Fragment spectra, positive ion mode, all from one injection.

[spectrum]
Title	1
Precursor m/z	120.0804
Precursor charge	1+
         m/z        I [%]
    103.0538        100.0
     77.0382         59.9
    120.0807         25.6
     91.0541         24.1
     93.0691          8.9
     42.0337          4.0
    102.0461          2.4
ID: Composition C8H10N+; not identified further. Elutes at 2.3 min.
Assigned peaks: 42.0337 = C2H4N+ (C6H6 lost) | 77.0382 = C6H5+ (C2H5N lost) | 91.0541 = C7H7+ (CH3N lost) | 93.0691 = C7H9+ (HCN lost) | 103.0538 = C8H7+ (NH3 lost) | 120.0807 = C8H10N+ precursor

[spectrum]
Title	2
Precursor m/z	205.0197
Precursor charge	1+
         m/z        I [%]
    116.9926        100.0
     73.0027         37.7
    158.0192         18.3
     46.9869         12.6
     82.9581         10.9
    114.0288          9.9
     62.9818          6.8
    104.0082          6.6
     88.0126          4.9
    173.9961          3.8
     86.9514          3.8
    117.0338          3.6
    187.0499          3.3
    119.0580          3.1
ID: No annotation. Elutes at 2.5 min.

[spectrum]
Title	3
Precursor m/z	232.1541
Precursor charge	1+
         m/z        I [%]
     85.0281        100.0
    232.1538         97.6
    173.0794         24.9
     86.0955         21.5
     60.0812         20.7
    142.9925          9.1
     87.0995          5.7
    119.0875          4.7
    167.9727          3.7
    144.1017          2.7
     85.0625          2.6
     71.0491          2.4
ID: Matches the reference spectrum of CAR 4:0: C11H22NO4, ion [M]+. Compound class: acylcarnitine. Elutes at 2.6 min.
Assigned peaks: 60.0812 = C3H10N+ | 71.0491 = C4H7O+ | 85.0281 = C4H5O2+ | 144.1017 = C7H14NO2+ (C4H8O2 lost) | 232.1538 = C11H22NO4+ precursor

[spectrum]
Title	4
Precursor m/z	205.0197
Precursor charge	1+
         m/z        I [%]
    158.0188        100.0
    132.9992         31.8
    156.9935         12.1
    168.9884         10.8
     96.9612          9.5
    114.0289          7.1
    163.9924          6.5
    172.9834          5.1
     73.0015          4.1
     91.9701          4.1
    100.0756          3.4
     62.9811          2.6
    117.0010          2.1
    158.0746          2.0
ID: Unassigned. Elutes at 2.5 min.

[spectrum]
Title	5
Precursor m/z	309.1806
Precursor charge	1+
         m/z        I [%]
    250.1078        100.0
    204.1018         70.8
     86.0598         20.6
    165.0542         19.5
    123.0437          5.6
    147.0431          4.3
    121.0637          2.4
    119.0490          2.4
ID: Ion C16H25N2O4+, likely [M]+ of C16H25N2O4; structure open. Class: Carboxylic acids and derivatives. Elutes at 2.2 min.
Assigned peaks: 86.0598 = C4H8NO+ | 123.0437 = C7H7O2+ | 147.0431 = C9H7O2+ | 165.0542 = C9H9O3+ | 204.1018 = C12H14NO2+ | 250.1078 = C13H16NO4+ (C3H9N lost)
Structure candidates for C16H25N2O4 [M]+, most likely first: C[N+](C)(C)CCCC(=O)NC(Cc1ccc(O)cc1)C(=O)O (in silico) 23% | none of these 77%

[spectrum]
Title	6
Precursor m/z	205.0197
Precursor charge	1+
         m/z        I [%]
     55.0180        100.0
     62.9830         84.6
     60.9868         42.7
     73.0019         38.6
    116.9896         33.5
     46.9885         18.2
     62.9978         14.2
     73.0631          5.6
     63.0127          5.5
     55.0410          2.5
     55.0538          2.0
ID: Unassigned. Elutes at 2.5 min.

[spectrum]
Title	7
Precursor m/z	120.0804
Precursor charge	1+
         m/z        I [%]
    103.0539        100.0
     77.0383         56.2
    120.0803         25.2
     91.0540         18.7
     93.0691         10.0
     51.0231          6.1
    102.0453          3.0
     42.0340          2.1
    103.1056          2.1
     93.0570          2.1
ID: Composition C8H10N+; not identified further. Elutes at 2.3 min.
Assigned peaks: 51.0231 = C4H3+ (C4H7N lost) | 77.0383 = C6H5+ (C2H5N lost) | 91.0540 = C7H7+ (CH3N lost) | 93.0691 = C7H9+ (HCN lost) | 103.0539 = C8H7+ (NH3 lost) | 120.0803 = C8H10N+ precursor

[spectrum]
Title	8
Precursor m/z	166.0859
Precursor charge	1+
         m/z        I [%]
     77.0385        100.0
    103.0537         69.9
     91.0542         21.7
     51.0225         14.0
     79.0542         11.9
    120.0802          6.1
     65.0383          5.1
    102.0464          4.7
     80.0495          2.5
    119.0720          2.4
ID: Putatively Phenylalanine (C9H11NO2, [M+H]+): NC(Cc1ccccc1)C(=O)O Isomers are not excluded. Elutes at 2.3 min.
Assigned peaks: 51.0225 = C4H3+ | 65.0383 = C5H5+ | 77.0385 = C6H5+ phenyl | 79.0542 = C6H7+ (*c1ccccc1) | 91.0542 = C7H7+ benzyl/tropylium | 103.0537 = C8H7+ (CH5NO2 lost) | 120.0802 = C8H10N+ phenylalanine immonium

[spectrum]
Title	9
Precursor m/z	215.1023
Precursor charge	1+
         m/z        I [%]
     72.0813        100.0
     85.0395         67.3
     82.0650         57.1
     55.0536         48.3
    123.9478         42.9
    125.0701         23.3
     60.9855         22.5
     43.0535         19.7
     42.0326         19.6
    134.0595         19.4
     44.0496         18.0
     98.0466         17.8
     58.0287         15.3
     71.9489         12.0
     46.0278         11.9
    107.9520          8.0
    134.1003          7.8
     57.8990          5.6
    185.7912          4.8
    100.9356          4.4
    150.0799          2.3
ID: Composition C9H15N2O4+; not identified further. Elutes at 2.4 min.
Assigned peaks: 43.0535 = C3H7+ | 44.0496 = C2H6N+ | 46.0278 = CH4NO+ | 55.0536 = C4H7+ | 58.0287 = C2H4NO+ | 72.0813 = C4H10N+ | 82.0650 = C5H8N+ | 85.0395 = C3H5N2O+ | 125.0701 = C6H9N2O+ (C3H6O3 lost) | 134.0595 = C8H8NO+ (CH7NO3 lost)

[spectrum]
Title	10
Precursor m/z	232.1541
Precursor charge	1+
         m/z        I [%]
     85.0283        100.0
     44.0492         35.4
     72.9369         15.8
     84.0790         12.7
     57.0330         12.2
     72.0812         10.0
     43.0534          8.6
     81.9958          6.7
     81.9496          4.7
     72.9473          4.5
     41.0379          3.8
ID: Composition C11H22NO4+; not identified further. Class: Fatty Acyls. Elutes at 2.6 min.
Assigned peaks: 43.0534 = C3H7+ | 44.0492 = C2H6N+ | 57.0330 = C3H5O+ | 72.0812 = C4H10N+ | 85.0283 = C4H5O2+

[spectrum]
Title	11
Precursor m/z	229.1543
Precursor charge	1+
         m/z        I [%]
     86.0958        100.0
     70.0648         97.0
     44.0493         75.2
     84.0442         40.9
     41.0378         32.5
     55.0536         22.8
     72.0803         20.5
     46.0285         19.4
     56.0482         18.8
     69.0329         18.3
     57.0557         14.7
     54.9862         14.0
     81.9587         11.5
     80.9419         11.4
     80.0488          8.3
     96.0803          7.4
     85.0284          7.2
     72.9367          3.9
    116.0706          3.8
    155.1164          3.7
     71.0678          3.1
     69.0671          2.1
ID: Ion C11H21N2O3+, likely [M+H]+ of C11H20N2O3; structure open. Class: Carboxylic acids and derivatives. Elutes at 2.6 min.
Assigned peaks: 41.0378 = C3H5+ | 44.0493 = C2H6N+ | 46.0285 = CH4NO+ | 55.0536 = C4H7+ | 69.0329 = C4H5O+ | 70.0648 = C4H8N+ | 72.0803 = C4H10N+ | 80.0488 = C5H6N+ | 84.0442 = C4H6NO+ | 85.0284 = C4H5O2+ | 86.0958 = C5H12N+ | 96.0803 = C6H10N+
Structure candidates for C11H20N2O3 [M+H]+, most likely first: Leucylproline, CC(C)CC(N)C(=O)N1CCCC1C(=O)O 7% | H-Ile-Pro-OH, CCC(C)C(N)C(=O)N1CCCC1C(=O)O 5% | Pro-ile, CCC(C)C(NC(=O)C1CCCN1)C(=O)O 3% | none of these 85%

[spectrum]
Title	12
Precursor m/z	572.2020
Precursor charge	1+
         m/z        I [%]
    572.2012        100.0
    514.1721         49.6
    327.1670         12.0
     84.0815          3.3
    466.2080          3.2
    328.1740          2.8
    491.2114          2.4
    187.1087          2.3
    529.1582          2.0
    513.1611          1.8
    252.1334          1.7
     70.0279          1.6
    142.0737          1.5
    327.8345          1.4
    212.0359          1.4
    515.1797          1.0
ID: Unassigned. Elutes at 2.5 min.

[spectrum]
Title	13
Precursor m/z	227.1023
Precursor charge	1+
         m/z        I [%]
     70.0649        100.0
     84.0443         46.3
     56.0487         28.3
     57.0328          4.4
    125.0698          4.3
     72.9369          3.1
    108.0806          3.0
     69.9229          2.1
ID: Ion C10H15N2O4+, likely [M+H]+ of C10H14N2O4; structure open. Elutes at 2.5 min.
Assigned peaks: 56.0487 = C3H6N+ | 57.0328 = C3H5O+ | 70.0649 = C4H8N+ | 84.0443 = C4H6NO+ | 125.0698 = C6H9N2O+
Structure candidates for C10H14N2O4 [M+H]+, most likely first: Cyclo(Pro-Glu), O=C(O)CCC1NC(=O)C2CCCN2C1=O 42% | none of these 58%

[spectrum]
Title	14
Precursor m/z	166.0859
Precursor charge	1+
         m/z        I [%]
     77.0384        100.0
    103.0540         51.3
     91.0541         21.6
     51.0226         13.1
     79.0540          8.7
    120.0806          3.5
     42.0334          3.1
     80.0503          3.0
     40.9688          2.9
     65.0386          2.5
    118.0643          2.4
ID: Neutral formula C9H11NO2 ([M+H]+); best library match Phenylalanine, SMILES NC(Cc1ccccc1)C(=O)O. (Carboxylic acids and derivatives). Elutes at 2.4 min.
Assigned peaks: 42.0334 = C2H4N+ | 51.0226 = C4H3+ | 65.0386 = C5H5+ | 77.0384 = C6H5+ phenyl | 79.0540 = C6H7+ (*c1ccccc1) | 91.0541 = C7H7+ benzyl/tropylium | 103.0540 = C8H7+ (CH5NO2 lost) | 118.0643 = C8H8N+ (CH4O2 lost) | 120.0806 = C8H10N+ phenylalanine immonium

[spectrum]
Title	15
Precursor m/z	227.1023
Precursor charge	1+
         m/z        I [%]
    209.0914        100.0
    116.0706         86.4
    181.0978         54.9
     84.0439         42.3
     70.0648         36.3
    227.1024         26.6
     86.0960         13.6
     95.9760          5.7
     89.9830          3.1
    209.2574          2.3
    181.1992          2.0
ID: C10H14N2O4, seen as [M+H]+. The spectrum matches PyroGlu-Pro, O=C1CCC(C(=O)N2CCCC2C(=O)O)N1 (MSI level 2). Elutes at 2.6 min.
Assigned peaks: 70.0648 = C4H8N+ pyrrolinium (proline/pyrrolidine immonium) | 84.0439 = C4H6NO+ (*C1CCC(=O)N1) | 86.0960 = C5H12N+ | 116.0706 = C5H10NO2+ | 181.0978 = C9H13N2O2+ (CH2O2 lost) | 209.0914 = C10H13N2O3+ (H2O lost) | 227.1024 = C10H15N2O4+ precursor

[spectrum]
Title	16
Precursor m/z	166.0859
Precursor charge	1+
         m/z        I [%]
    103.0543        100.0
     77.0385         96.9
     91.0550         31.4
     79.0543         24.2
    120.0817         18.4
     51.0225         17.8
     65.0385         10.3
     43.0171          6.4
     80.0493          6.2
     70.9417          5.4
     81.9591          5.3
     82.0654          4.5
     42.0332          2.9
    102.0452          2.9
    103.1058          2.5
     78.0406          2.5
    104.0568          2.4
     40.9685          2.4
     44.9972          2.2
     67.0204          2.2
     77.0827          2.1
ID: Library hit: Phenylalanine; C9H11NO2; [M+H]+; C(c1ccccc1)C(N)C(=O)O. Elutes at 2.4 min.
Assigned peaks: 42.0332 = C2H4N+ | 51.0225 = C4H3+ | 65.0385 = C5H5+ | 77.0385 = C6H5+ phenyl | 79.0543 = C6H7+ (*c1ccccc1) | 91.0550 = C7H7+ benzyl/tropylium | 103.0543 = C8H7+ (CH5NO2 lost)

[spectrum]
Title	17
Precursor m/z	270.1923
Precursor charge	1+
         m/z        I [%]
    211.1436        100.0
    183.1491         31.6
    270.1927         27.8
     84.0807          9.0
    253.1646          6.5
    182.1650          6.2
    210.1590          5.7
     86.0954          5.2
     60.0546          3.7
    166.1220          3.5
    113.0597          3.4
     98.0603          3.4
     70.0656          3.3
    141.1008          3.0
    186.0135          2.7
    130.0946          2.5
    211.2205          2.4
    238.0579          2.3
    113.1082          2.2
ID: Ion C12H24N5O2+, likely [M+H]+ of C12H23N5O2; structure open. Class: Carboxylic acids and derivatives. Elutes at 2.5 min.
Assigned peaks: 84.0807 = C5H10N+ | 86.0954 = C5H12N+ | 182.1650 = C10H20N3+ (C2H4N2O2 lost) | 183.1491 = C10H19N2O+ (C2H5N3O lost) | 210.1590 = C11H20N3O+ (CH4N2O lost) | 211.1436 = C11H19N2O2+ (CH5N3 lost) | 253.1646 = C12H21N4O2+ (NH3 lost) | 270.1927 = C12H24N5O2+ precursor
Structure candidates for C12H23N5O2 [M+H]+, most likely first: cyclo(L-Leu-Arg), CC(C)CC1NC(=O)C(CCCNC(=N)N)NC1=O 44% | CCC(C)C1NC(=O)C(CCCNC(=N)N)NC1=O (in silico) 7% | none of these 49%

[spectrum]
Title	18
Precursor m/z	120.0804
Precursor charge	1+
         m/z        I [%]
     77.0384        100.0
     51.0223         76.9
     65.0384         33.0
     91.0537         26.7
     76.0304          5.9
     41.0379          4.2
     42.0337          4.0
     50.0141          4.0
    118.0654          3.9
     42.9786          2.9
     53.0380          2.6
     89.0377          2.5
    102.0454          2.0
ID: Composition C8H10N+; not identified further. Class: Benzene and substituted derivatives. Elutes at 2.3 min.
Assigned peaks: 41.0379 = C3H5+ (C5H5N lost) | 42.0337 = C2H4N+ (C6H6 lost) | 51.0223 = C4H3+ (C4H7N lost) | 65.0384 = C5H5+ (C3H5N lost) | 77.0384 = C6H5+ (C2H5N lost) | 91.0537 = C7H7+ (CH3N lost)

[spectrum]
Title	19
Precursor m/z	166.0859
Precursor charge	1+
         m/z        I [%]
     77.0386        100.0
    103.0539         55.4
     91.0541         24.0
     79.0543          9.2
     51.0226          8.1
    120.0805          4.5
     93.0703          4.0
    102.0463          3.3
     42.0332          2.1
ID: Level 2: Phenylalanine | C9H11NO2 | [M+H]+ | NC(Cc1ccccc1)C(=O)O. Elutes at 2.2 min.
Assigned peaks: 42.0332 = C2H4N+ | 51.0226 = C4H3+ | 77.0386 = C6H5+ phenyl | 79.0543 = C6H7+ (*c1ccccc1) | 91.0541 = C7H7+ benzyl/tropylium | 93.0703 = C7H9+ (*Cc1ccccc1) | 103.0539 = C8H7+ (CH5NO2 lost) | 120.0805 = C8H10N+ phenylalanine immonium

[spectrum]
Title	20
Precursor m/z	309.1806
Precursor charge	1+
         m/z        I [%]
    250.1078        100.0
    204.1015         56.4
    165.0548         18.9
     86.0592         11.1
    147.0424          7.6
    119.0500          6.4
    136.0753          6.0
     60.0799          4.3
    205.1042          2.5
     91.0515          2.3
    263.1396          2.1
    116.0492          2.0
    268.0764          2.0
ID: Ion C16H25N2O4+, likely [M]+ of C16H25N2O4; structure open. Class: Carboxylic acids and derivatives. Elutes at 2.3 min.
Assigned peaks: 60.0799 = C3H10N+ | 86.0592 = C4H8NO+ | 136.0753 = C8H10NO+ | 165.0548 = C9H9O3+ | 204.1015 = C12H14NO2+ | 250.1078 = C13H16NO4+ (C3H9N lost)
Structure candidates for C16H25N2O4 [M]+, most likely first: C[N+](C)(C)CCCC(=O)NC(Cc1ccc(O)cc1)C(=O)O (in silico) 23% | none of these 77%

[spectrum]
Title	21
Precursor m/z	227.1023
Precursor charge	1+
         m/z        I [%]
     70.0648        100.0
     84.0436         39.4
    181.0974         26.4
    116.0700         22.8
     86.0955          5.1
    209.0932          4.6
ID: [M+H]+ of PyroGlu-Pro (C10H14N2O4); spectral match. O=C1CCC(C(=O)N2CCCC2C(=O)O)N1. Elutes at 2.6 min.
Assigned peaks: 70.0648 = C4H8N+ pyrrolinium (proline/pyrrolidine immonium) | 84.0436 = C4H6NO+ (*C1CCC(=O)N1) | 86.0955 = C5H12N+ | 116.0700 = C5H10NO2+ | 181.0974 = C9H13N2O2+ (CH2O2 lost)

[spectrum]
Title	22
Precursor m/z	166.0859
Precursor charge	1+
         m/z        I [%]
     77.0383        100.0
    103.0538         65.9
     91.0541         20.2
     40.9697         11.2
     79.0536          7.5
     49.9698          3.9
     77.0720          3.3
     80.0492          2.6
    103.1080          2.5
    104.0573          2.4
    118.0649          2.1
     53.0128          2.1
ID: Level 3: C9H11NO2 | [M+H]+ | Phenylalanine or isomer | NC(Cc1ccccc1)C(=O)O. Elutes at 2.2 min.
Assigned peaks: 77.0383 = C6H5+ (C3H7NO2 lost) | 79.0536 = C6H7+ (C3H5NO2 lost) | 91.0541 = C7H7+ (C2H5NO2 lost) | 103.0538 = C8H7+ (CH5NO2 lost) | 118.0649 = C8H8N+ (CH4O2 lost)

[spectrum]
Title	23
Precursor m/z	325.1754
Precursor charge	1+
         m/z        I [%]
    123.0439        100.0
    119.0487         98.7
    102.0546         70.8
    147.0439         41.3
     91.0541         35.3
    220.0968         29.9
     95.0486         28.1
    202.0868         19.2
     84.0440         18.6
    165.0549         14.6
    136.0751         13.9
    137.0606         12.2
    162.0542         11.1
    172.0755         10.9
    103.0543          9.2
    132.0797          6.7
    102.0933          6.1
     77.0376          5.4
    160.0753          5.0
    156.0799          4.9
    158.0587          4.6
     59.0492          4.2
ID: Composition C16H25N2O5+; not identified further. Elutes at 2.2 min.
Assigned peaks: 59.0492 = C3H7O+ | 77.0376 = C6H5+ | 84.0440 = C4H6NO+ | 91.0541 = C7H7+ | 95.0486 = C6H7O+ | 102.0546 = C4H8NO2+ | 103.0543 = C8H7+ | 119.0487 = C8H7O+ | 123.0439 = C7H7O2+ | 132.0797 = C9H10N+ | 136.0751 = C8H10NO+ | 147.0439 = C9H7O2+ | 156.0799 = C11H10N+ | 160.0753 = C10H10NO+ | 162.0542 = C9H8NO2+ | 165.0549 = C9H9O3+ | 172.0755 = C11H10NO+ | 220.0968 = C12H14NO3+
Structure candidates for C16H25N2O5 [M]+, most likely first: C[N+](C)(C)CC(O)CC(=O)NC(Cc1ccc(O)cc1)C(=O)O (in silico) 22% | none of these 78%

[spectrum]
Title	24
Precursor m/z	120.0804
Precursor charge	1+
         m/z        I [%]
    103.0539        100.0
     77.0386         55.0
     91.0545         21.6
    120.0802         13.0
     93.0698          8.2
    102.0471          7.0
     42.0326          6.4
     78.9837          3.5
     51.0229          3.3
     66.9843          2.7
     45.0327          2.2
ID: Composition C8H10N+; not identified further. Elutes at 2.3 min.
Assigned peaks: 77.0386 = C6H5+ (C2H5N lost) | 91.0545 = C7H7+ (CH3N lost) | 93.0698 = C7H9+ (HCN lost) | 103.0539 = C8H7+ (NH3 lost) | 120.0802 = C8H10N+ precursor

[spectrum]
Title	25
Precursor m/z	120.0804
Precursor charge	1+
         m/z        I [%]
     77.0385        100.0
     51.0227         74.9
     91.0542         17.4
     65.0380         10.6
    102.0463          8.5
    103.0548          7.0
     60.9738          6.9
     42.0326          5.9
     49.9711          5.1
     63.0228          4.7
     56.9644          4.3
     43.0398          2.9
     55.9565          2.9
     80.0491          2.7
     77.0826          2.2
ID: Composition C8H10N+; not identified further. Class: Benzene and substituted derivatives. Elutes at 2.3 min.
Assigned peaks: 51.0227 = C4H3+ (C4H7N lost) | 63.0228 = C5H3+ (C3H7N lost) | 65.0380 = C5H5+ (C3H5N lost) | 77.0385 = C6H5+ (C2H5N lost) | 91.0542 = C7H7+ (CH3N lost) | 103.0548 = C8H7+ (NH3 lost)

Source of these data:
Organism or sample type: Aspergillus section Flavi
Instrument: Agilent Quadrupole Time-of-Flight LC/MS
Run details: extract: isopropanol:ethyl acetate (1:3) with 1% formic acid; time: 7 days; material: agar culture plugs; medium: Czapek yeast agar (CYA)
Project: Chemodiversity in Aspergillus section Flavi
Accession: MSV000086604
